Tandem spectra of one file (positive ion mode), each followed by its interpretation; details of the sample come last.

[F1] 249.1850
107.0855	13	C8H11+
133.1012	15	C10H13+
147.1169	15	C11H15+
161.1325	10	C12H17+ (loss of C4H8O2)
163.1482	17	C12H19+ (loss of C4H6O2)
173.1326	12	C13H17+ (loss of C3H8O2)
177.1638	9	C13H21+ (loss of C3H4O2)
189.1638	16	C14H21+ (loss of C2H4O2)
203.1796	17	C15H23+ (loss of CH2O2)
207.1745	9	C14H23O+ (loss of C2H2O)
213.1638	35	C16H21+ (loss of 2 H2O)
221.1901	9	C15H25O+ (loss of CO)
231.1745	22	C16H23O+ (loss of H2O)
249.1850	100	C16H25O2+ precursor
Call: Ion formula C16H25O2+; adduct and structure open. RT 604 s.

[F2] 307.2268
95.0856	21	C7H11+
97.0649	18	C6H9O+
105.0699	17	C8H9+
107.0856	14	C8H11+
119.0856	23	C9H11+
121.1012	13	C9H13+
145.1012	90	C11H13+
159.1171	13	C12H15+
161.1325	25	C12H17+
163.1118	100	C11H15O+
257.1901	18
265.1590	14
289.2153	25
307.2260	15	C19H31O3+ precursor
Call: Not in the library, but it fragments like 17beta-hydroxy-5beta-estran-3-one (CC12CCC3C4CCC(=O)CC4CCC3C1CCC2O) offset by +30.0106 = +CH2O. Ion C19H31O3+, neutral C19H30O3. The scaffold is a hypothesis. RT 611 s.

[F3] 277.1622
95.0855	3	C7H11+
105.0700	4	C8H9+
107.0856	4	C8H11+
121.1013	4	C9H13+
149.0420	5	C9H9S+
161.0421	15	C10H9S+
163.0577	6	C10H11S+
175.0577	24	C11H11S+
177.0735	4	C11H13S+
189.0733	23	C12H13S+ (loss of C5H12O)
203.0889	21	C13H15S+ (loss of C4H10O)
217.1047	15	C14H17S+ (loss of C3H8O)
259.2055	4
277.1619	100	C17H25OS+ precursor
Call: Ion formula C17H25OS+; adduct and structure open. RT 616 s.

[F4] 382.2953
95.0855	6	C7H11+
107.0855	4	C8H11+
109.1012	11	C8H13+
119.0855	4	C9H11+
137.0961	4
149.0598	4
149.0962	3
154.1227	100	C9H16NO+
163.0753	4
167.1068	3
172.1332	72	C9H18NO2+
203.0834	4
364.2845	3
382.2990	3	C22H40NO4+ precursor
Call: Ion formula C22H40NO4+; adduct and structure open. RT 616 s.

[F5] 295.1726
79.0544	3
87.0264	4
103.0541	2
105.0699	25	C8H9+
133.0648	37	C9H9O+
134.0726	18	C9H10O+•
135.0804	100	C9H11O+
143.0890	4
151.0754	20	C9H11O2+
165.0369	45	C9H9OS+
167.0525	11	C9H11OS+
179.0525	15	C10H11OS+
277.1621	18	C17H25OS+ (loss of H2O)
295.1728	12	C17H27O2S+ precursor
Call: Ion formula probably C17H27O2S+. RT 619 s.

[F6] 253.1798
81.0700	33	C6H9+
93.0700	38	C7H9+
95.0855	43	C7H11+
105.0699	54	C8H9+
107.0855	40	C8H11+
119.0856	71	C9H11+
133.1013	42	C10H13+
147.0805	51
159.1170	39	C12H15+ (loss of C3H10O3)
161.1325	100	C12H17+ (loss of C3H8O3)
193.1012	67
203.1432	53	C14H19O+ (loss of CH6O2)
221.1538	67	C14H21O2+ (loss of CH4O)
253.1803	52	C15H25O3+ precursor
Call: Ion formula C15H25O3+; adduct and structure open. RT 619 s.

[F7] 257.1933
77.0058	5	C2H5OS+
81.0701	11	C6H9+
83.0857	6	C6H11+
95.0856	14	C7H11+
97.1012	6	C7H13+
109.1012	11	C8H13+
111.1169	5	C8H15+
123.1168	7	C9H15+
133.0682	3	C6H13OS+
137.1325	4	C10H17+
147.0837	3	C7H15OS+
197.1326	3
207.2110	4	C15H27+ (loss of H2OS)
257.1934	100	C15H29OS+ precursor
Call: Ion formula C15H29OS+; adduct and structure open. RT 621 s.

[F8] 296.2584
81.0701	79	C6H9+
93.0699	42	C7H9+
95.0856	75	C7H11+
107.0857	41	C8H11+
109.1012	48	C8H13+
121.1012	68	C9H13+
135.0808	100	C9H11O+
135.1168	55	C10H15+
136.0839	96
153.1274	51	C10H17O+
165.0370	37
166.0403	46
261.2215	44	C18H29O+ (loss of H2O + NH3)
279.2319	95	C18H31O2+ (loss of NH3)
Call: Ion formula C18H34NO2+; adduct and structure open. RT 624 s.

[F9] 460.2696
85.0649	22	C5H9O+
105.0699	96	C8H9+
117.0699	18	C9H9+
119.0492	19	C8H7O+
119.0855	29	C9H11+
131.0855	29	C10H11+
149.0598	100	C9H9O2+
157.1013	51	C12H13+
159.1169	75	C12H15+
175.1118	32	C12H15O+
197.1325	31	C15H17+
211.0965	22	C11H15O4+
215.1432	75	C15H19O+
233.1537	56	C15H21O2+
Call: Ion C26H38NO6+, likely [M+NH4]+ of C26H34O6; structure open. RT 629 s.

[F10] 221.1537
95.0492	35	C6H7O+
95.0856	10	C7H11+
105.0698	10	C8H9+
107.0855	17	C8H11+
119.0855	15	C9H11+
121.1012	13	C9H13+
133.1013	11	C10H13+ (loss of C4H8O2)
153.0910	22	C9H13O2+ (loss of C5H8)
161.1325	14	C12H17+ (loss of C2H4O2)
163.1118	17	C11H15O+ (loss of C3H6O)
165.0910	30	C10H13O2+ (loss of C4H8)
193.1587	28	C13H21O+ (loss of CO)
203.1431	18	C14H19O+ (loss of H2O)
221.1538	100	C14H21O2+ precursor
Call: Ion formula C14H21O2+; adduct and structure open. RT 635 s.

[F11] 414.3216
81.0701	4
85.0649	5	C5H9O+
85.1013	11	C6H13+
93.0700	4
95.0856	6	C7H11+
107.0856	6	C8H11+
109.1013	4	C8H13+
123.1169	6	C9H15+
145.1224	4	C8H17O2+
153.0911	4
167.0856	5	C13H11+
201.1486	55	C11H21O3+
229.1801	100	C13H25O3+
243.1957	17	C14H27O3+
Call: Ion formula C23H44NO5+; adduct and structure open. RT 641 s.

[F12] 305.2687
83.0857	16	C6H11+
85.1013	35	C6H13+
87.0441	9	C4H7O2+
89.0598	100
97.1013	8	C7H13+
161.0422	9
163.0577	8
175.0577	14
189.0734	16
203.0890	16
217.1047	20
231.1201	17
231.1742	6
245.1358	9
Call: Ion C17H37O4+, likely [M+H]+ of C17H36O4; structure open. Likely class: Organooxygen compounds. RT 641 s.

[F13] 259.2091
77.0058	10	C2H5OS+
81.0701	4	C6H9+
83.0857	11	C6H11+
85.1013	2	C6H13+
87.0264	5	C4H7S+
91.0213	3	C3H7OS+
95.0856	5	C7H11+
97.1013	10	C7H13+
101.0420	2	C5H9S+
109.1013	3	C8H13+
111.1169	3	C8H15+
115.0578	2	C6H11S+
175.1150	2	C9H19OS+ (loss of C6H12)
259.2092	100	C15H31OS+ precursor
Call: Ion C15H31OS+, likely [M+H]+ of C15H30OS; structure open. RT 642 s.

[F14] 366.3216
83.0857	2
85.1013	19	C6H13+
89.0598	100
97.1012	3
99.1169	2
107.0703	6	C4H11O3+
133.0860	45
151.0966	8	C6H15O4+
177.1123	10
195.1228	48	C8H19O5+
243.2318	4
321.2251	8
349.2952	39	C19H41O5+ (loss of NH3)
366.3167	12
Call: Ion C19H44NO5+, likely [M+NH4]+ of C19H40O5; structure open. Likely class: Organooxygen compounds. RT 645 s.
Chance of each structure for C19H40O5 [M+NH4]+: 2-[2-[2-(2-undecoxyethoxy)ethoxy]ethoxy]ethanol, CCCCCCCCCCCOCCOCCOCCOCCO (49%) | none of these (51%)

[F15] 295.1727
105.0699	26	C8H9+
107.0855	11	C8H11+
121.1012	7	C9H13+
133.0648	35	C9H9O+
134.0726	16	C9H10O+•
135.0804	100	C9H11O+
151.0754	19	C9H11O2+
153.0910	27	C9H13O2+
165.0369	44	C9H9OS+
167.0525	11	C9H11OS+
179.0526	15	C10H11OS+
245.2264	10
277.1621	17	C17H25OS+ (loss of H2O)
295.1733	13	C17H27O2S+ precursor
Call: Ion formula C17H27O2S+; adduct and structure open. RT 646 s.

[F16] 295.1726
105.0699	28	C8H9+
107.0855	13	C8H11+
121.1012	7	C9H13+
133.0648	36	C9H9O+
134.0726	18	C9H10O+•
135.0805	100	C9H11O+
151.0755	19	C9H11O2+
165.0370	43	C9H9OS+
167.0526	10	C9H11OS+
167.1068	7	C10H15O2+
179.0526	14	C10H11OS+
245.2265	7
277.1620	16	C17H25OS+ (loss of H2O)
295.1728	12	C17H27O2S+ precursor
Call: Ion formula probably C17H27O2S+. RT 651 s.

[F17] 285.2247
77.0058	4	C2H5OS+
81.0701	10	C6H9+
83.0857	9	C6H11+
91.0213	2	C3H7OS+
95.0855	14	C7H11+
97.1012	8	C7H13+
109.1012	11	C8H13+
111.1169	4	C8H15+
123.1168	7	C9H15+
137.1325	4	C10H17+
147.0838	3	C7H15OS+
161.0993	3	C8H17OS+
235.2419	3	C17H31+ (loss of H2OS)
285.2248	100	C17H33OS+ precursor
Call: Ion C17H33OS+, likely [M+H]+ of C17H32OS; structure open. RT 653 s.

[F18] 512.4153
85.0649	5	C5H9O+
87.0442	4
89.0598	100	C4H9O2+
107.0855	3
121.1012	3
133.0859	81	C6H13O3+
149.0961	3
154.1227	8	C9H16NO+
163.0753	3
172.1333	6	C9H18NO2+
177.1122	18	C8H17O4+
239.1483	4	C10H23O6+
283.1747	4
327.2015	46	C14H31O8+
Call: Ion C26H58NO8+, likely [M+NH4]+ of C26H54O8; structure open. Likely class: Organooxygen compounds. RT 653 s.
Chance of each structure for C26H54O8 [M+NH4]+: Dodecylheptaglycol, CCCCCCCCCCCCOCCOCCOCCOCCOCCOCCOCCO (30%) | CCCCCCCCCCC(C)OCCOCCOCCOCCOCCOCCOCCO (in silico) (5%) | none of these (65%)

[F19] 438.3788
83.0857	4
85.1013	37	C6H13+
89.0598	100
97.1012	4
111.1169	4	C8H15+
133.0859	80
151.0966	6	C6H15O4+
163.0754	6
177.1122	15
183.1380	4	C11H19O2+
195.1226	5	C8H19O5+
209.1172	5
239.1489	54	C10H23O6+
421.3524	43	C23H49O6+ (loss of NH3)
Call: Ion C23H52NO6+, likely [M+NH4]+ of C23H48O6; structure open. Likely class: Organooxygen compounds. RT 655 s.
Chance of each structure for C23H48O6 [M+NH4]+: 2-[2-[2-[2-(2-tridecoxyethoxy)ethoxy]ethoxy]ethoxy]ethanol, CCCCCCCCCCCCCOCCOCCOCCOCCOCCO (30%) | none of these (70%)

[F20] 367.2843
95.0492	100	C6H7O+
97.0648	13	C6H9O+
109.1013	7	C8H13+
111.1169	5	C8H15+
113.0597	75	C6H9O2+
119.0856	8	C9H11+
121.1012	22	C9H13+
145.1012	9	C11H13+
159.1170	6	C12H15+
161.1325	7	C12H17+
163.1118	4	C11H15O+
185.1326	10	C14H17+
203.1432	14
221.1538	21	C14H21O2+
Call: Ion formula C22H39O4+; adduct and structure open. RT 656 s.

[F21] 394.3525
83.0857	2
85.1013	30	C6H13+
89.0598	100
97.1012	3
107.0703	6	C4H11O3+
111.1169	2
112.0758	2
130.0864	2
133.0859	57
151.0965	10	C6H15O4+
177.1122	12
195.1227	93	C8H19O5+
377.3262	52	C21H45O5+ (loss of NH3)
394.3522	4	C21H48NO5+ precursor
Call: Ion C21H48NO5+, likely [M+NH4]+ of C21H44O5; structure open. Likely class: Organooxygen compounds. RT 661 s.
Chance of each structure for C21H44O5 [M+NH4]+: 2-[2-[2-(2-tridecoxyethoxy)ethoxy]ethoxy]ethanol, CCCCCCCCCCCCCOCCOCCOCCOCCO (13%) | 2-[2-[2-(2-tridecan-7-yloxyethoxy)ethoxy]ethoxy]ethanol, CCCCCCC(CCCCCC)OCCOCCOCCOCCO (6%) | CCCCCCCCCCCC(C)OCCOCCOCCOCCO (in silico) (4%) | none of these (77%)

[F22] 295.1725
79.0544	4	C6H7+
105.0699	26	C8H9+
107.0855	7	C8H11+
131.0855	4
133.0648	36	C9H9O+
134.0726	18	C9H10O+•
135.0804	100	C9H11O+
149.0960	4	C10H13O+
151.0754	19	C9H11O2+
165.0369	44	C9H9OS+
167.0525	11	C9H11OS+
179.0525	13	C10H11OS+
277.1620	18	C17H25OS+ (loss of H2O)
295.1723	13	C17H27O2S+ precursor
Call: Ion formula probably C17H27O2S+. RT 663 s.

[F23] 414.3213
81.0701	11	C6H9+
85.1013	17	C6H13+
93.0699	13	C7H9+
99.0805	4	C6H11O+
107.0855	16	C8H11+
109.1013	4	C8H13+
123.1167	5	C9H15+
127.1117	21	C8H15O+
133.1012	16	C10H13+
151.1118	15	C10H15O+
229.1799	100	C13H25O3+
235.1694	9
257.1748	24	C14H25O4+
327.2529	7	C19H35O4+ (loss of C4H9NO)
Call: Ion formula C23H44NO5+; adduct and structure open. RT 663 s.

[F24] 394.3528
85.1013	6	C6H13+
87.0442	1
89.0598	95
107.0703	7	C4H11O3+
133.0859	52
151.0966	9	C6H15O4+
177.1122	9
195.1228	100	C8H19O5+
377.3264	5	C21H45O5+ (loss of NH3)
394.3506	1	C21H48NO5+ precursor
Call: Ion C21H48NO5+, likely [M+NH4]+ of C21H44O5; structure open. Likely class: Organooxygen compounds. RT 668 s.
Chance of each structure for C21H44O5 [M+NH4]+: 2-[2-[2-(2-tridecoxyethoxy)ethoxy]ethoxy]ethanol, CCCCCCCCCCCCCOCCOCCOCCOCCO (13%) | 2-[2-[2-(2-tridecan-7-yloxyethoxy)ethoxy]ethoxy]ethanol, CCCCCCC(CCCCCC)OCCOCCOCCOCCO (6%) | CCCCCCCCCCCC(C)OCCOCCOCCOCCO (in silico) (4%) | none of these (77%)

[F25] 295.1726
87.0264	4	C4H7S+
105.0700	27	C8H9+
107.0856	7	C8H11+
133.0649	38	C9H9O+
134.0727	19	C9H10O+•
135.0805	100	C9H11O+
143.0892	4
149.0961	4	C10H13O+
151.0755	20	C9H11O2+
165.0370	45	C9H9OS+
167.0526	11	C9H11OS+
179.0525	13	C10H11OS+
277.1619	18	C17H25OS+ (loss of H2O)
295.1734	12	C17H27O2S+ precursor
Call: Ion formula probably C17H27O2S+. RT 668 s.

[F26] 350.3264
85.1013	7	C6H13+
89.0598	90
93.0700	1
107.0704	5	C4H11O3+
107.0854	4
131.1066	2
133.0859	15
133.1008	3
150.1276	2
151.0966	100	C6H15O4+
168.1381	2
200.2009	2
257.2480	1
333.3004	3
Call: Ion C19H44NO4+, likely [M+NH4]+ of C19H40O4; structure open. Likely class: Organooxygen compounds. RT 670 s.
Chance of each structure for C19H40O4 [M+NH4]+: 2-[2-(2-tridecoxyethoxy)ethoxy]ethanol, CCCCCCCCCCCCCOCCOCCOCCO (50%) | 2-[2-(2-tridecan-2-yloxyethoxy)ethoxy]ethanol, CCCCCCCCCCCC(C)OCCOCCOCCO (9%) | none of these (41%)

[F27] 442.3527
75.0444	18	C3H7O2+
85.0763	15
93.0547	37	C3H9O3+
95.0492	100	C6H7O+
95.0855	17	C7H11+
113.0598	19	C6H9O2+
119.0856	15	C9H11+
121.1012	34	C9H13+
159.1172	16	C12H15+
161.1325	19	C12H17+
185.1325	17	C14H17+
203.1433	35	C14H19O+
221.1538	45	C14H21O2+
229.1805	25	C13H25O3+
Call: Ion formula C25H48NO5+; adduct and structure open. RT 671 s.

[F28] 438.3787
85.1013	10	C6H13+
89.0598	100
133.0859	71
139.0753	9	C8H11O2+
151.0963	6	C6H15O4+
154.1225	9	C9H16NO+
155.1262	9
156.1018	6	C8H14NO2+
172.1333	10	C9H18NO2+
173.1368	9
177.1121	11
195.1226	5	C8H19O5+
239.1488	56	C10H23O6+
421.3527	15	C23H49O6+ (loss of NH3)
Call: Ion C23H52NO6+, likely [M+NH4]+ of C23H48O6; structure open. Likely class: Organooxygen compounds. RT 673 s.
Chance of each structure for C23H48O6 [M+NH4]+: 2-[2-[2-[2-(2-tridecoxyethoxy)ethoxy]ethoxy]ethoxy]ethanol, CCCCCCCCCCCCCOCCOCCOCCOCCOCCO (30%) | none of these (70%)

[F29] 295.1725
79.0545	5	C6H7+
105.0699	26	C8H9+
107.0855	10	C8H11+
131.0855	6	C10H11+
133.0648	34	C9H9O+
134.0725	15	C9H10O+•
135.0804	100	C9H11O+
149.0965	5	C10H13O+
151.0755	21	C9H11O2+
165.0370	41	C9H9OS+
167.0526	10	C9H11OS+
179.0525	13	C10H11OS+
277.1623	18	C17H25OS+ (loss of H2O)
295.1741	13	C17H27O2S+ precursor
Call: Ion formula probably C17H27O2S+. RT 675 s.

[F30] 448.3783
84.0809	9	C5H10N+
85.0649	100	C5H9O+
93.0700	8	C7H9+
95.0855	6	C7H11+
107.0856	12	C8H11+
121.1012	12	C9H13+
123.1168	6	C9H15+
125.0962	9	C8H13O+
131.0856	6	C10H11+
133.1012	6	C10H13+
148.1121	7	C10H14N+
149.0961	23	C10H13O+
166.1227	30	C10H16NO+
167.1067	10	C10H15O2+
Call: Ion formula C28H50NO3+; adduct and structure open. RT 677 s.

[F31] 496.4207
81.0701	1
85.1014	2
87.0442	2
89.0598	100
95.0857	2
107.0704	2
107.0852	2
133.0860	68
149.0599	2
151.0967	2
177.1122	18
195.1228	5	C8H19O5+
239.1488	4	C10H23O6+
283.1753	62	C12H27O7+
Call: Ion C26H58NO7+, likely [M+NH4]+ of C26H54O7; structure open. Likely class: Organooxygen compounds. RT 681 s.
Chance of each structure for C26H54O7 [M+NH4]+: 3,6,9,12,15,18-Hexaoxadotriacontan-1-ol, CCCCCCCCCCCCCCOCCOCCOCCOCCOCCOCCO (30%) | CCCCCCCCCCCCC(C)OCCOCCOCCOCCOCCOCCO (in silico) (7%) | none of these (63%)

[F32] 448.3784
85.0649	84	C5H9O+
95.0856	19	C7H11+
107.0856	26	C8H11+
121.1012	16	C9H13+
123.1168	16	C9H15+
148.1120	15	C10H14N+
149.0962	38	C10H13O+
166.1227	50	C10H16NO+
167.1069	14	C10H15O2+
168.1384	13	C10H18NO+
169.1225	15	C10H17O2+
185.1173	100	C10H17O3+
186.1488	13	C10H20NO2+
313.2378	13
Call: Ion formula C28H50NO3+; adduct and structure open. RT 683 s.

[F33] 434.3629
85.0649	39	C5H9O+
93.0700	22	C7H9+
94.0652	100	C6H8N+
95.0493	13	C6H7O+
107.0856	10	C8H11+
109.1013	11	C8H13+
134.0965	35	C9H12N+
135.0806	20	C9H11O+
152.1071	87	C9H14NO+
153.0912	12	C9H13O2+
154.1228	12	C9H16NO+
170.1176	14	C9H16NO2+
265.2526	10	C18H33O+
282.2792	15	C18H36NO+
Call: Ion formula C27H48NO3+; adduct and structure open. RT 685 s.

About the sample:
Source given for the study: environmental samples
Mass spectrometer: Q Exactive
Study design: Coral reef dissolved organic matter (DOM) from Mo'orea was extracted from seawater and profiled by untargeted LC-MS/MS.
Method: Q Exactive LC-MS/MS, PPL extract
Setting: coral reef, Mo'orea
Material: seawater DOM (PPL extract)
Dataset: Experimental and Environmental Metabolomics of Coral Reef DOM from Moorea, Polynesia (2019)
